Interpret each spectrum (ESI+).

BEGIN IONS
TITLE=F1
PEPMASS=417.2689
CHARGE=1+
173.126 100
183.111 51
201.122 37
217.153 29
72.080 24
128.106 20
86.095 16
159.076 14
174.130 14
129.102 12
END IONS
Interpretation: Likely formula C19H36N4O6 ([M+H]+, ion C19H37N4O6+). (p = 0.94). Eluted at 2.6 min.
Assigned peaks: 72.080 C4H10N+; 86.095 C5H12N+; 128.106 C7H14NO+; 129.102 C6H13N2O+; 159.076 C6H11N2O3+; 173.126 C8H17N2O2+; 183.111 C9H15N2O2+; 201.122 C9H17N2O3+; 217.153 C10H21N2O3+

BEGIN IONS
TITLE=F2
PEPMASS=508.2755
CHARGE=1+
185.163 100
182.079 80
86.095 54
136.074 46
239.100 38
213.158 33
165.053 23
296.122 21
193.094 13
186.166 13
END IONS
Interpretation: Likely formula C24H37N5O7 ([M+H]+, ion C24H38N5O7+). Class: Polypeptides. (p = 0.99). Eluted at 2.6 min.
Possible structures for C24H37N5O7 [M+H]+ (probability): CC(C)CC(N)C(=O)NC(C(=O)NCC(=O)NCC(=O)NC(Cc1ccc(O)cc1)C(=O)O)C(C)C (in silico) 0.08; CCC(C)C(N)C(=O)NC(C(=O)NCC(=O)NCC(=O)NC(Cc1ccc(O)cc1)C(=O)O)C(C)C (in silico) 0.03; other 0.89
Assigned peaks: 86.095 C5H12N+; 136.074 C8H10NO+; 165.053 C9H9O3+; 182.079 C9H12NO3+; 185.163 C10H21N2O+; 193.094 C10H13N2O2+; 213.158 C11H21N2O2+; 239.100 C11H15N2O4+; 296.122 C13H18N3O5+

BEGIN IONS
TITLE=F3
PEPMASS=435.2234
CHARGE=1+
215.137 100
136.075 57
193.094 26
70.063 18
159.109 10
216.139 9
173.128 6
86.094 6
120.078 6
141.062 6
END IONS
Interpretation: Likely formula C21H30N4O6 ([M+H]+, ion C21H31N4O6+). (p = 0.94). Eluted at 2.6 min.
Possible structures for C21H30N4O6 [M+H]+ (probability): CC(C)C(NC(=O)C1CCCN1C(=O)C(Cc1ccc(O)cc1)NC(=O)CN)C(=O)O (in silico) 0.14; CC(C)C(NC(=O)C1CCCN1C(=O)CNC(=O)C(N)Cc1ccc(O)cc1)C(=O)O (in silico) 0.07; other 0.79
Assigned peaks: 86.094 C5H12N+; 120.078 C8H10N+; 136.075 C8H10NO+; 173.128 C8H17N2O2+; 193.094 C10H13N2O2+; 215.137 C10H19N2O3+

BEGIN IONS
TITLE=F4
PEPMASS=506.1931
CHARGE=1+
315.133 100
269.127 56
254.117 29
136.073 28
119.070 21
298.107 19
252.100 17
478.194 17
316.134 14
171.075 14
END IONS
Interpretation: Likely formula C27H27N3O7 ([M+H]+, ion C27H28N3O7+). Class: Carboxylic acids and derivatives. (p = 0.95). Eluted at 2.7 min.
Possible structures for C27H27N3O7 [M+H]+ (probability): NC1Cc2ccc(O)c(c2)Oc2ccc(cc2)CC(C(=O)O)NC(=O)C(Cc2ccc(O)cc2)NC1=O (in silico) 0.14; NC1Cc2ccc(cc2)Oc2cc(ccc2O)CC(C(=O)O)N=C(O)C(Cc2ccc(O)cc2)N=C1O (in silico) 0.03; other 0.83
Assigned peaks: 119.070 C5H11O3+; 136.073 C8H10NO+; 171.075 C7H11N2O3+; 252.100 C16H14NO2+; 254.117 C16H16NO2+; 269.127 C16H17N2O2+; 478.194 C26H28N3O6+

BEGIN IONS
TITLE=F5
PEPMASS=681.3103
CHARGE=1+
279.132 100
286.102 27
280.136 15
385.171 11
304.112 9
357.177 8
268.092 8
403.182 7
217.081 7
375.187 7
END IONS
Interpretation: Likely formula C30H44N6O12 ([M+H]+, ion C30H45N6O12+). Class: Polypeptides. (p = 0.92). Eluted at 2.7 min.
Possible structures for C30H44N6O12 [M+H]+ (probability): CC(C)C(NC(=O)C(CO)NC(=O)C(CO)NC(=O)C(N)CCC(=O)O)C(=O)N1CCCC1C(=O)NC(Cc1ccc(O)cc1)C(=O)O (in silico) 0.17; other 0.83
Assigned peaks: 375.187 C20H27N2O5+

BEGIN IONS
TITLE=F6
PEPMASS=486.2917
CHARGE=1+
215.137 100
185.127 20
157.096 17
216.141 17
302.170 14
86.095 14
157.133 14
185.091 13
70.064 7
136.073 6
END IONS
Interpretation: Likely formula C22H39N5O7 ([M+H]+, ion C22H40N5O7+). Class: Polypeptides. (p = 0.97). Eluted at 2.8 min.
Possible structures for C22H39N5O7 [M+H]+ (probability): CC(C)CC(N)C(=O)NC(C)C(=O)NC(CO)C(=O)N1CCCC1C(=O)NC(C(=O)O)C(C)C (in silico) 0.09; CC(C)CC(NC(=O)C(C)N)C(=O)NC(CO)C(=O)N1CCCC1C(=O)NC(C(=O)O)C(C)C (in silico) 0.03; other 0.88
Assigned peaks: 70.064 C4H8N+; 86.095 C5H12N+; 157.096 C7H13N2O2+; 157.133 C8H17N2O+; 185.091 C8H13N2O3+; 185.127 C9H17N2O2+; 215.137 C10H19N2O3+; 302.170 C13H24N3O5+

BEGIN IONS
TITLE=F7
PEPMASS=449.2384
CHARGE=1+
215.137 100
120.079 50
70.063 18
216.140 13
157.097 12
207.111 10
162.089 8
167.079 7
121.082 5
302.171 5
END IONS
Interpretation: Likely formula C22H32N4O6 ([M+H]+, ion C22H33N4O6+). Class: Polypeptides. (p = 0.98). Eluted at 2.9 min.
Possible structures for C22H32N4O6 [M+H]+ (probability): CC(C)C(NC(=O)C1CCCN1C(=O)C(CO)NC(=O)C(N)Cc1ccccc1)C(=O)O (in silico) 0.20; other 0.80
Assigned peaks: 70.063 C4H8N+; 120.079 C8H10N+; 157.097 C7H13N2O2+; 162.089 C10H12NO+; 167.079 C8H11N2O2+; 207.111 C11H15N2O2+; 215.137 C10H19N2O3+; 302.171 C18H24NO3+

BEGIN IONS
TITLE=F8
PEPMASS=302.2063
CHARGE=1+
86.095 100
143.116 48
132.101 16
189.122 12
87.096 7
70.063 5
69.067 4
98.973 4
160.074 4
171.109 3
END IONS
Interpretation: Likely formula C14H27N3O4 ([M+H]+, ion C14H28N3O4+). (p = 0.97). Eluted at 2.9 min.
Possible structures for C14H27N3O4 [M+H]+ (probability): Gly-Ile-Ile, CCC(C)C(NC(=O)C(NC(=O)CN)C(C)CC)C(=O)O 0.17; Gly-Leu-Ile, CCC(C)C(NC(=O)C(CC(C)C)NC(=O)CN)C(=O)O 0.05; Gly-Ile-Leu, CCC(C)C(NC(=O)CN)C(=O)NC(CC(C)C)C(=O)O 0.04; other 0.74
Assigned peaks: 70.063 C4H8N+; 86.095 C5H12N+; 132.101 C6H14NO2+; 143.116 C7H15N2O+; 189.122 C8H17N2O3+

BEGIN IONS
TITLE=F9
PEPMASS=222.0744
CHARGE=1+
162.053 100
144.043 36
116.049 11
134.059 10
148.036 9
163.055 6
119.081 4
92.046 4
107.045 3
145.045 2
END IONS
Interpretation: Likely formula C11H11NO4 ([M+H]+, ion C11H12NO4+). Class: Indoles and derivatives. (p = 0.99). Eluted at 3.0 min.
Possible structures for C11H11NO4 [M+H]+ (probability): 3,5-dihydroxy-3-(2-oxopropyl)-1H-indol-2-one, CC(=O)CC1(O)C(=O)Nc2ccc(O)cc21 0.22; Methyl 5-hydroxyoxindole-3-acetate, COC(=O)CC1C(=O)Nc2ccc(O)cc21 0.16; (7-hydroxy-2-oxo-3,4-dihydro-1H-quinolin-3-yl) acetate, CC(=O)OC1Cc2ccc(O)cc2NC1=O 0.03; other 0.59
Assigned peaks: 116.049 C8H6N+; 134.059 C8H8NO+; 144.043 C9H6NO+; 148.036 C8H6NO2+; 162.053 C9H8NO2+

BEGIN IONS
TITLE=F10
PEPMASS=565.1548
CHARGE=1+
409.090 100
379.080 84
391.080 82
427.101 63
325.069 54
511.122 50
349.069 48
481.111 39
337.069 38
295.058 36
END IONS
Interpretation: Isoschaftoside, C26H28O14, [M+H]+, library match (level 2). SMILES O=c1cc(-c2ccc(O)cc2)oc2c(C3OC(CO)C(O)C(O)C3O)c(O)c(C3OCC(O)C(O)C3O)c(O)c12. Compound class: Flavonoids. Eluted at 3.1 min.
Assigned peaks: 295.058 C17H11O5+; 325.069 C18H13O6+; 337.069 C19H13O6+; 379.080 C14H19O12+; 391.080 C15H19O12+; 409.090 C15H21O13+; 481.111 C25H21O10+; 511.122 C26H23O11+

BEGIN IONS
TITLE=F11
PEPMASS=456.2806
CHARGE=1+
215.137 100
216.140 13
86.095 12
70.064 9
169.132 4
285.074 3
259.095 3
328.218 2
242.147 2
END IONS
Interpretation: Ion formula C21H38N5O6+; adduct and structure open. (p = 0.98). Eluted at 3.1 min.
Assigned peaks: 70.064 C4H8N+; 86.095 C5H12N+; 169.132 C9H17N2O+; 215.137 C10H19N2O3+

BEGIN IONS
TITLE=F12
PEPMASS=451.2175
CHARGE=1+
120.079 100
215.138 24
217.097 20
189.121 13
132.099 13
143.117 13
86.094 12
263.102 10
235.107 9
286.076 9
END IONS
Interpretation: Likely formula C21H30N4O7 ([M+H]+, ion C21H31N4O7+). Class: Polypeptides. (p = 0.95). Eluted at 3.1 min.
Possible structures for C21H30N4O7 [M+H]+ (probability): CC(C)CC(NC(=O)CNC(=O)C(CC(=O)O)NC(=O)C(N)Cc1ccccc1)C(=O)O (in silico) 0.15; CCC(C)C(NC(=O)CNC(=O)C(CC(=O)O)NC(=O)C(N)Cc1ccccc1)C(=O)O (in silico) 0.06; other 0.79
Assigned peaks: 120.079 C8H10N+; 143.117 C7H15N2O+; 189.121 C8H17N2O3+; 215.138 C10H19N2O3+; 217.097 C17H13+; 235.107 C12H15N2O3+

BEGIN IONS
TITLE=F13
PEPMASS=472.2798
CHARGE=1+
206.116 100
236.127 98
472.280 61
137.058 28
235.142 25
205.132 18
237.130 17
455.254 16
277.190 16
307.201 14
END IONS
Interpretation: Likely formula C26H37N3O5 ([M+H]+, ion C26H38N3O5+). Class: Phenols. (p = 0.93). Eluted at 3.2 min.
Possible structures for C26H37N3O5 [M+H]+ (probability): COc1cc(CCC(=O)NCCCN(CCCCN)C(=O)CCc2ccc(O)cc2)ccc1O (in silico) 0.12; COc1cc(CCC(=O)N(CCCCN)CCCNC(=O)CCc2ccc(O)cc2)ccc1O (in silico) 0.05; other 0.83
Assigned peaks: 137.058 C8H9O2+; 205.132 C12H17N2O+; 206.116 C12H16NO2+; 235.142 C13H19N2O2+; 236.127 C13H18NO3+; 455.254 C26H35N2O5+; 472.280 C26H38N3O5+ precursor

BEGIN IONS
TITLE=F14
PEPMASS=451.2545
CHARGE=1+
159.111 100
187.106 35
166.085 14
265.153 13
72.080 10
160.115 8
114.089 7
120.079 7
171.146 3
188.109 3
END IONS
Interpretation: Likely formula C22H34N4O6 ([M+H]+, ion C22H35N4O6+). Class: Polypeptides. (p = 0.99). Eluted at 3.2 min.
Possible structures for C22H34N4O6 [M+H]+ (probability): CC(C)C(NC(=O)C(N)CO)C(=O)NC(C(=O)NC(Cc1ccccc1)C(=O)O)C(C)C (in silico) 0.22; other 0.78
Assigned peaks: 72.080 C4H10N+; 120.079 C8H10N+; 159.111 C7H15N2O2+; 166.085 C9H12NO2+; 187.106 C8H15N2O3+; 265.153 C14H21N2O3+

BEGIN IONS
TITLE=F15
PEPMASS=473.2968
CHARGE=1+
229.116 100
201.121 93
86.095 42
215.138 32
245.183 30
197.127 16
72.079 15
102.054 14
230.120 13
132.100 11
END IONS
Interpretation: Likely formula C22H40N4O7 ([M+H]+, ion C22H41N4O7+). (p = 0.94). Eluted at 3.3 min.
Assigned peaks: 72.079 C4H10N+; 86.095 C5H12N+; 102.054 C4H8NO2+; 132.100 C6H14NO2+; 197.127 C10H17N2O2+; 201.121 C9H17N2O3+; 215.138 C10H19N2O3+; 229.116 C10H17N2O4+; 245.183 C12H25N2O3+

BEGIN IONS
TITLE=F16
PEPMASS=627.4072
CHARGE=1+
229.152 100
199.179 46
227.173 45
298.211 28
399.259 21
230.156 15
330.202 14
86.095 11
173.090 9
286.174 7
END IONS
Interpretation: Likely formula C30H54N6O8 ([M+H]+, ion C30H55N6O8+). Class: Polypeptides. (p = 0.97). Eluted at 3.4 min.
Assigned peaks: 86.095 C5H12N+; 173.090 C7H13N2O3+; 199.179 C11H23N2O+; 227.173 C12H23N2O2+; 229.152 C11H21N2O3+; 286.174 C13H24N3O4+; 399.259 C19H35N4O5+

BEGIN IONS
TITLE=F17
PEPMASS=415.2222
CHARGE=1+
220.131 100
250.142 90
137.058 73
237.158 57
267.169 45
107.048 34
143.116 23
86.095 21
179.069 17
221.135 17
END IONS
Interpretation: Likely formula C23H30N2O5 ([M+H]+, ion C23H31N2O5+). Class: Phenols. (p = 0.96). Eluted at 3.6 min.
Possible structures for C23H30N2O5 [M+H]+ (probability): COc1cc(CCC(=O)NCCCCNC(=O)CCc2ccc(O)cc2)ccc1O (in silico) 0.20; other 0.80
Assigned peaks: 86.095 C5H12N+; 107.048 C7H7O+; 137.058 C8H9O2+; 143.116 C7H15N2O+; 179.069 C10H11O3+; 220.131 C13H18NO2+; 237.158 C13H21N2O2+; 250.142 C14H20NO3+

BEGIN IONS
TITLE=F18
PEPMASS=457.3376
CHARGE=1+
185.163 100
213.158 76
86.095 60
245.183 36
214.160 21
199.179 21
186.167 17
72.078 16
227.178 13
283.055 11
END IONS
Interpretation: Likely formula C23H44N4O5 ([M+H]+, ion C23H45N4O5+). (p = 0.96). Eluted at 3.7 min.
Assigned peaks: 86.095 C5H12N+; 185.163 C10H21N2O+; 199.179 C11H23N2O+; 213.158 C11H21N2O2+; 227.178 C17H23+; 245.183 C12H25N2O3+

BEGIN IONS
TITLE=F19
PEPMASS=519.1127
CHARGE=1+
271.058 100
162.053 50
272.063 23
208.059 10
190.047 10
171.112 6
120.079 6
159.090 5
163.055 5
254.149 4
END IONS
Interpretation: Ion formula C24H23O13+; adduct and structure open. (p = 0.96). Eluted at 3.7 min.
Assigned peaks: 271.058 C15H11O5+

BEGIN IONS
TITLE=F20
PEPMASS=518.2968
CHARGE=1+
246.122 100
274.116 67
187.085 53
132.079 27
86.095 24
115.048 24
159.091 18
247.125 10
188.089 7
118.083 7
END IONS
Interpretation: Likely formula C26H39N5O6 ([M+H]+, ion C26H40N5O6+). Class: Polypeptides. (p = 0.96). Eluted at 3.9 min.
Assigned peaks: 86.095 C5H12N+; 132.079 C9H10N+; 159.091 C10H11N2+; 187.085 C11H11N2O+; 246.122 C13H16N3O2+; 274.116 C14H16N3O3+

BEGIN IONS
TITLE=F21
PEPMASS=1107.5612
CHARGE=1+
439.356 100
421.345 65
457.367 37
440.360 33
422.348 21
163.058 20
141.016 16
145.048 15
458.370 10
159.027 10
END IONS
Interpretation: Level 3: C53H86O24 | [M+H]+ | O(C1OC(CO)C(O)C(O)C1O)C1C(O)COC(OC2C(O)C(C)(C)CC3C4=CCC5C6(C)CCC(OC7OC(C(=O)O)C(O)C(O)C7OC7OC(CO)C(O)C(O)C7O)C(C)(CO)C6CCC5(C)C4(C)CCC32C)C1O or isomer. Compound class: Lipids and lipid-like molecules > Prenol lipids. Eluted at 4.0 min.
Assigned peaks: 141.016 C6H5O4+; 145.048 C6H9O4+; 159.027 C6H7O5+; 163.058 C6H11O5+; 439.356 C30H47O2+; 457.367 C30H49O3+

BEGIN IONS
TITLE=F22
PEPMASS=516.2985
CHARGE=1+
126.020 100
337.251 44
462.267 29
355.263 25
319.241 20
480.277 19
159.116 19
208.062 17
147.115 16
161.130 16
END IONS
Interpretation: [M+H]+ of taurohyocholic acid (C26H45NO7S); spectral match. CC(CCC(=O)NCCS(=O)(=O)O)C1CCC2C3C(O)C(O)C4CC(O)CCC4(C)C3CCC12C. Belongs to Steroids and steroid derivatives. Eluted at 4.1 min.
Assigned peaks: 126.020 C2H8NO3S+; 147.115 C11H15+; 159.116 C12H15+; 161.130 C12H17+; 208.062 C7H14NO4S+ from *C(C)CCC(=O)NCCS(=O)(=O)O; 480.277 C26H42NO5S+

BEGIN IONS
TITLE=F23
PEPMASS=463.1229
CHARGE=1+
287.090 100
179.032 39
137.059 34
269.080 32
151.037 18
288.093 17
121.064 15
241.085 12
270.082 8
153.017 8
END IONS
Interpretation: Ion formula C22H23O11+; adduct and structure open. Class: Isoflavonoids. (p = 0.99). Eluted at 4.1 min.
Assigned peaks: 121.064 C8H9O+; 137.059 C8H9O2+; 151.037 C8H7O3+; 153.017 C7H5O4+; 179.032 C9H7O4+; 241.085 C15H13O3+; 269.080 C16H13O4+; 287.090 C16H15O5+

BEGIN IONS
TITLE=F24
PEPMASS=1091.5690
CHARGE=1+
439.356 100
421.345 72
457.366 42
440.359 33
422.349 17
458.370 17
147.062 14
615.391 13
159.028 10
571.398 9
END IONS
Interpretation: Likely formula C53H86O23 ([M+H]+, ion C53H87O23+). (p = 0.98). Eluted at 4.1 min.
Possible structures for C53H86O23 [M+H]+ (probability): Kudzusaponin SA3, CC1OC(OC2C(OC3C(OC4CCC5(C)C(CCC6(C)C5CC=C5C7CC(C)(C)C(O)C(OC8OCC(O)C(O)C8O)C7(C)CCC56C)C4(C)CO)OC(C(=O)O)C(O)C3O)OC(CO)C(O)C2O)C(O)C(O)C1O 0.16; other 0.84
Assigned peaks: 147.062 C6H11O4+; 159.028 C6H7O5+; 439.356 C30H47O2+; 457.366 C30H49O3+; 615.391 C29H59O13+

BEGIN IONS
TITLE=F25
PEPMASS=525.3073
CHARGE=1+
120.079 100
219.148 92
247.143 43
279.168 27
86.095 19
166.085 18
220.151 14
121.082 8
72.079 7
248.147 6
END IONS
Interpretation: Likely formula C29H40N4O5 ([M+H]+, ion C29H41N4O5+). Class: Polypeptides. (p = 0.99). Eluted at 4.2 min.
Possible structures for C29H40N4O5 [M+H]+ (probability): CC(C)CC(NC(=O)C(NC(=O)C(N)Cc1ccccc1)C(C)C)C(=O)NC(Cc1ccccc1)C(=O)O (in silico) 0.18; CCC(C)C(NC(=O)C(NC(=O)C(N)Cc1ccccc1)C(C)C)C(=O)NC(Cc1ccccc1)C(=O)O (in silico) 0.05; other 0.77
Assigned peaks: 72.079 C4H10N+; 86.095 C5H12N+; 120.079 C8H10N+; 166.085 C9H12NO2+; 219.148 C13H19N2O+; 247.143 C14H19N2O2+; 279.168 C15H23N2O3+

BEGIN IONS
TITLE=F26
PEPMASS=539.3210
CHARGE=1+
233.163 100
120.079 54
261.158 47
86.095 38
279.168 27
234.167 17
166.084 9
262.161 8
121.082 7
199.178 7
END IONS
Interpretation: Ion formula C30H43N4O5+; adduct and structure open. Class: Polypeptides. (p = 1.00). Eluted at 4.2 min.
Assigned peaks: 86.095 C5H12N+; 120.079 C8H10N+; 166.084 C9H12NO2+; 199.178 C11H23N2O+; 233.163 C14H21N2O+; 261.158 C15H21N2O2+; 279.168 C15H23N2O3+

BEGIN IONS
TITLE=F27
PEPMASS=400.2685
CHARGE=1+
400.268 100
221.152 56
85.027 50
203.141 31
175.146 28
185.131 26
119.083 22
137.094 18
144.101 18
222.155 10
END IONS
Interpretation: [M+H]+ of CAR 14:2;O2, C21H37NO6 (rule-based lipid annotation). Eluted at 4.4 min.
Assigned peaks: 85.027 C4H5O2+; 119.083 C9H11+; 137.094 C9H13O+; 144.101 C7H14NO2+; 175.146 C13H19+; 185.131 C14H17+; 203.141 C14H19O+; 221.152 C14H21O2+; 400.268 C21H38NO6+ precursor

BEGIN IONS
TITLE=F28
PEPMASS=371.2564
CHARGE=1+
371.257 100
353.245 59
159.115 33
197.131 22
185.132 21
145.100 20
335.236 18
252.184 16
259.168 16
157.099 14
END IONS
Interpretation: Ion formula C24H35O3+; adduct and structure open. Class: Steroids and steroid derivatives. (p = 1.00). Eluted at 4.4 min.
Assigned peaks: 145.100 C11H13+; 157.099 C12H13+; 159.115 C12H15+; 185.132 C14H17+; 197.131 C15H17+; 259.168 C17H23O2+; 335.236 C24H31O+; 353.245 C24H33O2+; 371.257 C24H35O3+ precursor

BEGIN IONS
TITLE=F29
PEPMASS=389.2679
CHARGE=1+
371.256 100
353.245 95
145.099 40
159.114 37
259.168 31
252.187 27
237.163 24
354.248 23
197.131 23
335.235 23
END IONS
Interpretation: Ion formula C24H37O4+; adduct and structure open. Class: Steroids and steroid derivatives. (p = 1.00). Eluted at 4.5 min.
Assigned peaks: 145.099 C11H13+; 159.114 C12H15+; 197.131 C15H17+; 259.168 C17H23O2+; 335.235 C24H31O+; 353.245 C24H33O2+; 371.256 C24H35O3+

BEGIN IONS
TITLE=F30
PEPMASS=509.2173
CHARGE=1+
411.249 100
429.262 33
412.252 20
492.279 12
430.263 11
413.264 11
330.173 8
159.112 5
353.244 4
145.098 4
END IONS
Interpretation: Likely formula C24H38O8S ([M+Na]+, ion C24H38NaO8S+). Class: Steroids and steroid derivatives. (p = 0.95). Eluted at 4.5 min.
Possible structures for C24H38O8S [M+Na]+ (probability): CC(CCC(=O)O)C1CCC2C3C(O)CC4CC(OS(=O)(=O)O)CCC4(C)C3CC(=O)C12C (in silico) 0.13; CC(CCC(=O)O)C1CCC2C3C(OS(=O)(=O)O)CC4CC(=O)CCC4(C)C3CC(O)C12C 0.13; CC(CCC(=O)O)C1CCC2C3C(=O)CC4CC(O)CCC4(C)C3CC(OS(=O)(=O)O)C12C (in silico) 0.03; other 0.71
Assigned peaks: 411.249 C24H36NaO4+; 413.264 C24H38NaO4+

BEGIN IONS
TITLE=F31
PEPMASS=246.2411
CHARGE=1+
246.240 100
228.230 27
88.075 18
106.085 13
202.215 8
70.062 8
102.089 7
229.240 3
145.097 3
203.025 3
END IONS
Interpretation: Ion formula C14H32NO2+; adduct and structure open. (p = 1.00). Eluted at 4.5 min.
Assigned peaks: 202.215 C12H28NO+; 228.230 C14H30NO+; 246.240 C14H32NO2+ precursor

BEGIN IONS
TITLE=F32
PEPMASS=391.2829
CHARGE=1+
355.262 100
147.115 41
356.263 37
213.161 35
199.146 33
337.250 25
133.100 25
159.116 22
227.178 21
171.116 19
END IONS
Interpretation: C24H40O5, seen as [M+H-H2O]+. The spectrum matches cholic acid, CC(CCC(=O)O)C1CCC2C3C(O)CC4CC(O)CCC4(C)C3CC(O)C12C (MSI level 2). The spectrum does not separate it from Muricholic acid (CC(CCC(=O)O)C1CCC2C3C(O)C(O)C4CC(O)CCC4(C)C3CCC12C). Class: Lipids and lipid-like molecules / Steroids and steroid derivatives. Eluted at 4.6 min.
Assigned peaks: 133.100 C10H13+; 147.115 C11H15+; 159.116 C12H15+; 171.116 C13H15+; 199.146 C15H19+; 213.161 C16H21+; 227.178 C17H23+; 337.250 C24H33O+; 355.262 C24H35O2+

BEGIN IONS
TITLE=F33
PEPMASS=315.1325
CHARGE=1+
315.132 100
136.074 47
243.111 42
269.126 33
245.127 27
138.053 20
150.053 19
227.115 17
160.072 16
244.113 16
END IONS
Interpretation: Likely formula C17H18N2O4 ([M+H]+, ion C17H19N2O4+). (p = 0.78). Eluted at 4.7 min.
Assigned peaks: 136.074 C8H10NO+; 138.053 C7H8NO2+; 150.053 C8H8NO2+; 227.115 C14H15N2O+; 243.111 C14H15N2O2+; 245.127 C14H17N2O2+; 269.126 C16H17N2O2+; 315.132 C17H19N2O4+ precursor

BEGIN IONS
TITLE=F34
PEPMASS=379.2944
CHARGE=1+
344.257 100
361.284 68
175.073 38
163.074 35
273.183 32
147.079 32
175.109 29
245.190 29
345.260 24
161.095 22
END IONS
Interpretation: Ion formula probably C22H39N2O3+. (p = 0.54). Eluted at 4.8 min.
Assigned peaks: 147.079 C10H11O+; 161.095 C11H13O+; 163.074 C10H11O2+; 175.073 C11H11O2+; 175.109 C12H15O+; 245.190 C17H25O+; 344.257 C22H34NO2+; 361.284 C22H37N2O2+

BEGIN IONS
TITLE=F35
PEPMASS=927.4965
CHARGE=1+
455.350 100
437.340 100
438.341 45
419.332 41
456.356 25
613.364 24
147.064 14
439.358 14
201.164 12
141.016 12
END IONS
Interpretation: Likely formula C47H74O18 ([M+H]+, ion C47H75O18+). Class: Prenol lipids. (p = 0.91). Eluted at 4.8 min.
Assigned peaks: 141.016 C6H5O4+; 147.064 C6H11O4+; 419.332 C23H47O6+; 455.350 C30H47O3+; 613.364 C36H53O8+

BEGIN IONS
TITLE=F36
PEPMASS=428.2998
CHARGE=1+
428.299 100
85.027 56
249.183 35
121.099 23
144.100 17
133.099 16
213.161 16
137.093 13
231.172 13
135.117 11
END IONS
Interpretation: acylcarnitine; CAR 16:2;O2; C23H41NO6; [M+H]+. Eluted at 4.9 min.
Assigned peaks: 85.027 C4H5O2+; 121.099 C9H13+; 133.099 C10H13+; 135.117 C10H15+; 144.100 C7H14NO2+; 213.161 C16H21+; 231.172 C16H23O+; 249.183 C16H25O2+; 428.299 C23H42NO6+ precursor

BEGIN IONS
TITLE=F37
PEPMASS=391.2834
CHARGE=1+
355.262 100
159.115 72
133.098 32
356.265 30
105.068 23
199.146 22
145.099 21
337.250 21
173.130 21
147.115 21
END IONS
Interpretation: Likely formula C24H38O4 ([M+H]+, ion C24H39O4+). Class: Steroids and steroid derivatives. (p = 0.80). Eluted at 4.9 min.
Possible structures for C24H38O4 [M+H]+ (probability): 3beta,6beta-Dihydroxychol-4-en-24-oic Acid, CC(CCC(=O)O)C1CCC2C3CC(O)C4=CC(O)CCC4(C)C3CCC12C 0.06; 3beta,7beta-Dihydroxychol-5-en-24-oic Acid, CC(CCC(=O)O)C1CCC2C3C(O)C=C4CC(O)CCC4(C)C3CCC12C 0.06; other 0.88
Assigned peaks: 105.068 C8H9+; 133.098 C10H13+; 145.099 C11H13+; 147.115 C11H15+; 159.115 C12H15+; 173.130 C13H17+; 199.146 C15H19+; 337.250 C24H33O+; 355.262 C24H35O2+

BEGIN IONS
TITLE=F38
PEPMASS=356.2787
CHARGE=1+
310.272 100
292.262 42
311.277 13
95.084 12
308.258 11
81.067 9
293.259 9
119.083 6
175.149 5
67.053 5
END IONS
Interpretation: Likely formula C20H37NO4 ([M+H]+, ion C20H38NO4+). (p = 0.92). Eluted at 5.0 min.
Possible structures for C20H37NO4 [M+H]+ (probability): NC(CCCCCCCCC=CCCCCCCCC(=O)O)C(=O)O (in silico) 0.15; 18-(carboxymethylamino)octadec-9-enoic acid, O=C(O)CCCCCCCC=CCCCCCCCCNCC(=O)O 0.11; other 0.74
Assigned peaks: 67.053 C5H7+; 95.084 C7H11+; 119.083 C9H11+; 292.262 C19H34NO+; 308.258 C19H34NO2+; 310.272 C19H36NO2+

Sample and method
Organism or sample type: Mus musculus
Instrument: maXis
Method: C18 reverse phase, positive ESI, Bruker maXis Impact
Sex: male
Treatment: Salmonella infection
Material: feces
Extract: 50% methanol
Time: day 11
Health: unhealthy (Salmonella infected)
Project: SEED - Mouse Fecal Samples
Tags: mouse, fecal, CMI, SEED
